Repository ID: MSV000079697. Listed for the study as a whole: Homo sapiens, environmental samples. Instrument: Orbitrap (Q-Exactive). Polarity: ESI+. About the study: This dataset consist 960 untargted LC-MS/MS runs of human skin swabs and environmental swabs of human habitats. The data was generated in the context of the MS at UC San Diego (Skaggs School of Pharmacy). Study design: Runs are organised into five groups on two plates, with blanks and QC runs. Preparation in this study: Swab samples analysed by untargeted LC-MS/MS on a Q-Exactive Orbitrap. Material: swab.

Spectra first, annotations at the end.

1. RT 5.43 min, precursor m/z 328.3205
81.0703 / 11 C6H9+
85.1016 / 27 C6H13+
86.0604 / 5
89.0601 / 18
95.0858 / 11 C7H11+
97.1016 / 6
99.0919 / 34
100.0760 / 25 C5H10NO+
102.0551 / 5
104.0708 / 250 C4H10NO2+
105.0746 / 10
109.1014 / 8
117.1024 / 6
121.1011 / 5
133.0854 / 7
171.0137 / 7
268.2230 / 6
268.2357 / 8
268.2629 / 189 C17H34NO+ loss of C3H8O
269.2663 / 27
282.2784 / 14 C18H36NO+ loss of C2H6O
310.2734 / 12
328.3203 / 1000 precursor
2. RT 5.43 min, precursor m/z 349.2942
83.0860 / 13
85.1016 / 170 C6H13+
86.1048 / 11
87.0444 / 13
89.0601 / 1000
90.0634 / 48
97.1015 / 20
99.1171 / 21
107.0705 / 58 C4H11O3+
133.0858 / 374
134.0892 / 28
151.0964 / 58 C6H15O4+ loss of C13H26O
155.1789 / 11
177.1118 / 60
195.1224 / 261 C8H19O5+ loss of C11H22
196.1258 / 27
227.2001 / 43
243.2312 / 12
349.2944 / 52 precursor
3. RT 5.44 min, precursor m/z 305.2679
81.0703 / 35
83.0859 / 22
85.1016 / 170 C6H13+
89.0601 / 1000
90.0634 / 47
91.0546 / 524 C7H7+
92.0579 / 73
93.0701 / 22
95.0858 / 43 C7H11+
97.1015 / 21
99.1171 / 16
107.0705 / 52 C4H11O3+ loss of C13H26O
107.0857 / 21
109.1014 / 24
119.0856 / 12
121.1012 / 20
123.1169 / 13
133.0858 / 213
134.0890 / 18
135.1167 / 24
149.0233 / 25
149.1320 / 13
151.0962 / 338 C6H15O4+ loss of C11H22
152.0997 / 22
177.1120 / 14
212.2368 / 275
213.2403 / 90
264.2691 / 16
4. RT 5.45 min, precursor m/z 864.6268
83.0860 / 20
85.1017 / 128 C6H13+
87.0445 / 168 C4H7O2+
89.0602 / 1000 C4H9O2+
90.0634 / 44
97.1015 / 37
99.1171 / 21
107.0705 / 24
111.1170 / 24
113.0597 / 13
113.1328 / 12
117.0911 / 102 C6H13O2+
131.0702 / 48 C6H11O3+
133.0859 / 546
134.0892 / 36
161.1171 / 24
169.1950 / 14
175.0962 / 33
177.1119 / 176 C8H17O4+
178.1154 / 16
213.2211 / 17
221.1377 / 32
257.2471 / 45 C16H33O2+
283.1752 / 16
301.2732 / 25
309.2781 / 21
447.3464 / 29
864.6297 / 27 precursor
5. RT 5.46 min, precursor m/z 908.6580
81.0704 / 24
83.0861 / 25
85.1017 / 118 C6H13+
87.0446 / 178 C4H7O2+
89.0602 / 1000 C4H9O2+
90.0635 / 46
95.0860 / 26
97.1016 / 51 C7H13+
107.0860 / 22
109.1017 / 24
111.1168 / 25
113.0609 / 20
117.0912 / 124 C6H13O2+
125.0963 / 26
131.0703 / 42 C6H11O3+
133.0859 / 511
134.0892 / 39
161.1194 / 21
175.0965 / 38
177.1120 / 178 C8H17O4+
221.1375 / 27
227.1286 / 24
257.2470 / 41 C16H33O2+
298.3516 / 19
301.2737 / 25
309.2782 / 70 C20H37O2+
447.3470 / 30
908.6637 / 29
6. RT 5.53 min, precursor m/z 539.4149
83.0860 / 18
85.1017 / 172 C6H13+
86.1050 / 12
87.0445 / 50 C4H7O2+
89.0601 / 1000 C4H9O2+
90.0634 / 48
95.0858 / 11
97.1015 / 39
99.1171 / 23
107.0705 / 13
111.1171 / 22
113.1326 / 16
117.0911 / 49 C6H13O2+
131.0703 / 14
133.0859 / 462
134.0892 / 28
169.1951 / 18
177.1119 / 117 C8H17O4+
178.1152 / 12
221.1376 / 13
227.1274 / 12
257.2470 / 27
301.2740 / 12
327.2005 / 17
371.2264 / 10
447.3457 / 16
495.3886 / 18
523.3631 / 11
7. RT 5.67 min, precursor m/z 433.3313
80.0549 / 135
81.0704 / 134 C6H9+
83.0860 / 112 C6H11+
85.1017 / 121 C6H13+
87.0445 / 117 C4H7O2+
89.0601 / 1000
95.0859 / 165 C7H11+
97.1015 / 77 C7H13+
102.0678 / 102
107.0494 / 104 C7H7O+
107.0856 / 88 C8H11+
109.1014 / 113 C8H13+
119.0857 / 73 C9H11+
121.1012 / 79 C9H13+
133.0859 / 613
133.1006 / 95
135.1166 / 68 C10H15+
145.1011 / 75 C11H13+
177.1119 / 254
189.0908 / 95 C12H13O2+
221.1371 / 75
273.2571 / 98 C20H33+ loss of C7H12O4
315.2675 / 87 C22H35O+ loss of C5H10O3
373.3095 / 76 C25H41O2+ loss of C2H4O2
397.3094 / 276 C27H41O2+ loss of 2 H2O
398.3129 / 94
415.3198 / 395 C27H43O3+ loss of H2O
416.3228 / 156
8. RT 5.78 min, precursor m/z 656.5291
83.0860 / 44 C6H11+
85.1017 / 156 C6H13+
86.1050 / 18
87.0445 / 302 C4H7O2+
89.0602 / 1000
90.0634 / 54
97.1015 / 54 C7H13+
99.1171 / 26 C7H15+
107.0704 / 19 C4H11O3+
111.1171 / 28 C8H15+
117.0911 / 84 C6H13O2+
131.0702 / 40 C6H11O3+
133.0859 / 583
134.0893 / 53
175.0965 / 21 C8H15O4+
177.1119 / 195
178.1151 / 19
221.1382 / 37
255.2315 / 19
283.1744 / 20 C12H27O7+
285.2781 / 51
329.3042 / 29
415.2534 / 36 C18H39O10+
447.3466 / 28
576.4167 / 35
611.4734 / 48
612.4746 / 24
656.5307 / 193 precursor
9. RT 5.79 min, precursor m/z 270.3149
102.0928 / 6
158.1901 / 54 C10H24N+ loss of C8H16
159.1936 / 8
228.2324 / 9
229.2353 / 8
240.2319 / 19
270.3149 / 1000 precursor
10. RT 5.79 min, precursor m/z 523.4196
83.0860 / 29
85.1016 / 166 C6H13+
87.0445 / 181 C4H7O2+
89.0601 / 1000
90.0634 / 40
97.1016 / 45 C7H13+
99.1171 / 18
111.1170 / 27
113.1326 / 15
117.0911 / 36
127.1479 / 13
131.0703 / 16
133.0859 / 535
134.0891 / 30
141.1637 / 11
177.1119 / 159
178.1156 / 16
195.1226 / 18
197.2260 / 12
221.1379 / 15
239.1487 / 26
283.1745 / 97 C12H27O7+
285.2782 / 48 C18H37O2+
327.2012 / 11
329.3051 / 13
447.3473 / 12
479.3936 / 176 C26H55O7+ loss of C2H4O
480.3977 / 34
11. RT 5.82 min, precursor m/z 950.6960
83.0860 / 42 C6H11+
85.1017 / 150 C6H13+
87.0445 / 174 C4H7O2+
89.0601 / 1000 C4H9O2+
90.0634 / 42
97.1015 / 53 C7H13+
99.1171 / 21
107.0706 / 15
111.1170 / 29
113.0599 / 13
113.1327 / 13
117.0911 / 121 C6H13O2+
125.1325 / 15
131.0703 / 48 C6H11O3+
133.0858 / 502
134.0892 / 38
161.1171 / 29
175.0963 / 29
177.1119 / 181 C8H17O4+
178.1150 / 14
211.2417 / 16
221.1380 / 35
283.1749 / 14
299.2937 / 35
343.3200 / 21
447.3470 / 25
933.6634 / 12
950.6959 / 27 precursor
12. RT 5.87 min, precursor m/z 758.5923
83.0860 / 52 C6H11+
85.1017 / 226 C6H13+
87.0445 / 447 C4H7O2+
88.0479 / 21
89.0602 / 1000 C4H9O2+
90.0634 / 44
97.1015 / 83 C7H13+
99.1172 / 32
107.0703 / 20
111.1170 / 40 C8H15+
117.0911 / 148 C6H13O2+
131.0703 / 59 C6H11O3+
133.0859 / 554
134.0894 / 37
161.1175 / 27
175.0964 / 29
177.1119 / 196 C8H17O4+
219.1222 / 22
221.1378 / 40
227.1270 / 21
257.2471 / 31
283.1755 / 19
283.2627 / 266 C18H35O2+
284.2659 / 49
299.2938 / 25
447.3471 / 40
713.5415 / 24
758.5959 / 138 precursor
13. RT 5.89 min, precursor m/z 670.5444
81.0704 / 20
83.0861 / 58 C6H11+
85.1017 / 193 C6H13+
87.0445 / 622 C4H7O2+
88.0478 / 31
89.0602 / 1000
90.0633 / 41
97.1015 / 65 C7H13+
99.1171 / 25
111.1171 / 38
113.1327 / 21
117.0911 / 101 C6H13O2+
131.0703 / 58 C6H11O3+
133.0859 / 560
134.0894 / 36
161.1169 / 21
170.1173 / 47 C9H16NO2+
175.0965 / 23
177.1118 / 194
221.1377 / 39
283.2628 / 217 C18H35O2+
284.2655 / 49
285.2774 / 28
299.2936 / 30
415.2533 / 35
447.3463 / 23
625.4879 / 36
670.5444 / 154 precursor
14. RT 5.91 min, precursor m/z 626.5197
83.0861 / 47 C6H11+
85.1017 / 198 C6H13+
87.0445 / 769 C4H7O2+
88.0478 / 35
89.0601 / 1000
90.0634 / 31
97.1015 / 65 C7H13+
99.1170 / 28
103.0394 / 35
111.1169 / 39
115.0755 / 31
117.0911 / 139 C6H13O2+
131.0702 / 51 C6H11O3+
133.0858 / 603
134.0894 / 33
177.1119 / 211
221.1381 / 40
283.1753 / 28
283.2625 / 198 C18H35O2+
284.2658 / 52
285.2776 / 38
299.2940 / 35
371.2269 / 61 C16H35O9+
415.2528 / 29
447.3469 / 32
581.4626 / 71 C31H65O9+ loss of C2H7N
582.4644 / 29
626.5201 / 180 precursor
15. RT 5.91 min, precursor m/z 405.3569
83.0860 / 30
85.1016 / 161 C6H13+
86.1050 / 14
87.0445 / 19
89.0601 / 1000
90.0634 / 58
97.1015 / 34
99.1173 / 17
107.0705 / 64 C4H11O3+
111.1171 / 11
133.0858 / 389
134.0893 / 29
151.0963 / 63 C6H15O4+
177.1119 / 69
195.1225 / 266 C8H19O5+
196.1260 / 29
405.3570 / 44 precursor
16. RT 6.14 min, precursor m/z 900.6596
81.0703 / 36
83.0859 / 24
85.1016 / 56 C6H13+
87.0445 / 68 C4H7O2+
89.0601 / 310 C4H9O2+
95.0860 / 39
101.0601 / 31
109.1013 / 29
117.0910 / 72 C6H13O2+
133.0859 / 153
171.1377 / 497 C10H19O2+
172.1410 / 51
177.1122 / 41 C8H17O4+
185.1536 / 25
199.1690 / 971 C12H23O2+
200.1724 / 129
227.2002 / 1000 C14H27O2+
228.2038 / 163
255.2314 / 452 C16H31O2+
256.2347 / 87
309.2774 / 27
311.2923 / 35
326.3790 / 29
447.3486 / 23
787.5792 / 31
804.6031 / 120
805.6077 / 29
900.6674 / 51 precursor
17. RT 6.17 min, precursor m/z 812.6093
81.0704 / 33
83.0860 / 28
85.1017 / 44 C6H13+
87.0445 / 58 C4H7O2+
89.0601 / 313 C4H9O2+
95.0859 / 49 C7H11+
97.1015 / 22
101.0600 / 36
107.0705 / 28
117.0912 / 60 C6H13O2+
133.0859 / 160
143.1066 / 31
171.1378 / 409 C10H19O2+
172.1410 / 33
177.1119 / 56 C8H17O4+
185.1534 / 51 C11H21O2+
199.1691 / 1000 C12H23O2+
200.1724 / 135
227.2002 / 997 C14H27O2+
228.2037 / 157
255.2314 / 341 C16H31O2+
256.2348 / 69
284.3308 / 28
309.2782 / 105 C20H37O2+
699.5274 / 31
716.5508 / 75
717.5546 / 22
812.6114 / 49 precursor
18. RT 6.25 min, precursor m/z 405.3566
83.0861 / 30
85.1017 / 163 C6H13+
86.1057 / 14
87.0445 / 82 C4H7O2+
89.0602 / 1000
90.0634 / 55
95.0867 / 12
97.1025 / 37
99.1181 / 12
107.0706 / 80 C4H11O3+
109.1022 / 13
111.1169 / 25
117.0924 / 12
133.0859 / 351
134.0893 / 26
151.0963 / 91 C6H15O4+
175.0968 / 33
177.1120 / 70
195.1224 / 247 C8H19O5+
196.1285 / 18
361.3374 / 18

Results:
1 (328.3205): Ion formula C20H42NO2+; adduct and structure open.
Ranked candidates for C20H41NO2 [M+H]+: 43% carboxymethyl-hexadecyl-dimethylazanium, CCCCCCCCCCCCCCCC[N+](C)(C)CC(=O)[O-] | 57% not listed
2 (349.2942): Ion formula C19H41O5+; adduct and structure open. Likely class: Organooxygen compounds.
3 (305.2679): Likely formula C17H36O4 ([M+H]+, ion C17H37O4+). Likely class: Organooxygen compounds.
Ranked candidates for C17H36O4 [M+H]+: 47% 2-[2-(2-undecoxyethoxy)ethoxy]ethanol, CCCCCCCCCCCOCCOCCOCCO | 53% not listed
4 (864.6268): Likely formula C42H86O16 ([M+NH4]+, ion C42H90NO16+). Likely class: Organooxygen compounds.
Ranked candidates for C42H86O16 [M+NH4]+: 30% CCCCCCCCCCCCOCCOCCOCCOCCOCCOCCOCCOCCOCCOCCOCCOCCOCCOCCOCCO | 70% not listed
5 (908.6580): Likely formula C44H90O17 ([M+NH4]+, ion C44H94NO17+). Likely class: Organooxygen compounds.
Ranked candidates for C44H90O17 [M+NH4]+: 30% CCCCCCCCCCCCOCCOCCOCCOCCOCCOCCOCCOCCOCCOCCOCCOCCOCCOCCOCCOCCO | 70% not listed
6 (539.4149): Ion formula C28H59O9+; adduct and structure open. Likely class: Organooxygen compounds.
7 (433.3313): Ion formula C27H45O4+; adduct and structure open.
8 (656.5291): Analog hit: Polidocanol | CCCCCCCCCCCCOCCOCCOCCOCCOCCOCCOCCOCCOCCO | [M+NH4]+ | delta +56.0626 | +C4H8. That gives C34H70O10 ([M+NH4]+). The formula is firmer than the structure.
9 (270.3149): Ion formula C18H40N+; adduct and structure open. Likely class: Organonitrogen compounds.
10 (523.4196): Likely formula C28H58O8 ([M+H]+, ion C28H59O8+). Likely class: Organooxygen compounds.
Ranked candidates for C28H58O8 [M+H]+: 47% CCCCCCCCCCCCCCOCCOCCOCCOCCOCCOCCOCCO | 53% not listed
11 (950.6960): Likely formula C47H96O17 ([M+NH4]+, ion C47H100NO17+). Likely class: Organooxygen compounds.
Ranked candidates for C47H96O17 [M+NH4]+: 29% CCCCCCCCCCCCCCCOCCOCCOCCOCCOCCOCCOCCOCCOCCOCCOCCOCCOCCOCCOCCOCCO | 71% not listed
12 (758.5923): Likely formula C39H80O12 ([M+NH4]+, ion C39H84NO12+). Likely class: Organooxygen compounds.
Ranked candidates for C39H80O12 [M+NH4]+: 8% CCCCCCCCCCCCOCC(C)OCC(C)OCC(C)OCC(C)OCC(C)OCCOCCOCCOCCOCCOCCO | 4% CCCCCCCCCCCCCCCCCOCCOCCOCCOCCOCCOCCOCCOCCOCCOCCOCCO | 88% not listed
13 (670.5444): Likely formula C35H72O10 ([M+NH4]+, ion C35H76NO10+). Likely class: Organooxygen compounds.
Ranked candidates for C35H72O10 [M+NH4]+: 43% CCCCCCCCCCCCCCCCCOCCOCCOCCOCCOCCOCCOCCOCCOCCO | 5% CCCCCCCCCCCCCCCOCCOCCOCCOCCOCCOCCOCCOCCOCCOCC | 52% not listed
14 (626.5197): Likely formula C33H68O9 ([M+NH4]+, ion C33H72NO9+). Likely class: Organooxygen compounds.
Ranked candidates for C33H68O9 [M+NH4]+: 44% CCCCCCCCCCCCCCCCCOCCOCCOCCOCCOCCOCCOCCOCCO | 3% CCCCCCCCCCCCCCCOCCOCCOCCOCCOCCOCCOCCOCCOCC | 53% not listed
15 (405.3569): Ion formula C23H49O5+; adduct and structure open. Likely class: Organooxygen compounds.
16 (900.6596): Likely formula C46H90O15 ([M+NH4]+, ion C46H94NO15+). Likely class: Glycerolipids.
Ranked candidates for C46H90O15 [M+NH4]+: 48% CCCCCCCCCCCC(=O)OCCOCCOCCOCCOCCOCCOCCOCCOCCOCCOCCOCCOC(=O)CCCCCCCCC | 8% CCCCCCCCCCCCCC(=O)OCCOCCOCCOCCOCCOCCOCCOCCOCCOCCOCCOCCOC(=O)CCCCCCC (in silico) | 44% not listed
17 (812.6093): Likely formula C42H82O13 ([M+NH4]+, ion C42H86NO13+).
Ranked candidates for C42H82O13 [M+NH4]+: 32% CCCCCCCCCCCC(=O)OCCOCCOCCOCCOCCOCCOCCOCCOCCOCCOC(=O)CCCCCCCCC | 9% CCCCCCCCCCCCCC(=O)OCCOCCOCCOCCOCCOCCOCCOCCOCCOCCOC(=O)CCCCCCC (in silico) | 59% not listed
18 (405.3566): Likely formula C23H48O5 ([M+H]+, ion C23H49O5+). Likely class: Organooxygen compounds.
Ranked candidates for C23H48O5 [M+H]+: 39% 2-[2-[2-(2-pentadecoxyethoxy)ethoxy]ethoxy]ethanol, CCCCCCCCCCCCCCCOCCOCCOCCOCCO | 8% CC(C)CCCC(C)CCCC(C)CCOCCOCCOCCOCCO | 53% not listed
